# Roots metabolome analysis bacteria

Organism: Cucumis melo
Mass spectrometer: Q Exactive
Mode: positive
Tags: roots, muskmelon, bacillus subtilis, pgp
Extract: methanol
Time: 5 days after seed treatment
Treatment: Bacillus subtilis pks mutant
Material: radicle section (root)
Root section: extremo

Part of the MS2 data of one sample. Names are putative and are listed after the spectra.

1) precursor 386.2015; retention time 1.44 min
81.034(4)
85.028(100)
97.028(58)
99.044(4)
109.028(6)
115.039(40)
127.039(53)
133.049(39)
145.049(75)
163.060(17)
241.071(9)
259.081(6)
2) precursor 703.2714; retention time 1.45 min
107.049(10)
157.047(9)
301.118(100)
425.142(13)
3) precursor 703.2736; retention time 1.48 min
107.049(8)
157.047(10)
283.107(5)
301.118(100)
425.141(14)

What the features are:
1 (386.2015): C15H32NO10+; most likely C15H28O10 as [M+NH4]+. No structure assigned.
Possible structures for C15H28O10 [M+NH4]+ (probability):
0.07 CCCCOC1OC(COC2OCC(O)C(O)C2O)C(O)C(O)C1O (in silico)
0.05 CCC(C)OC1OC(COC2OCC(O)C(O)C2O)C(O)C(O)C1O (in silico)
0.04 CC(C)COC1OC(COC2OCC(O)C(O)C2O)C(O)C(O)C1O (in silico)
0.84 none of these
Peaks:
81.034 C5H5O+
85.028 C4H5O2+
97.028 C5H5O2+
99.044 C5H7O2+
109.028 C6H5O2+
115.039 C5H7O3+
127.039 C6H7O3+
133.049 C5H9O4+
145.049 C6H9O4+
163.060 C6H11O5+
2 (703.2714): Unassigned.
3 (703.2736): Not annotated.
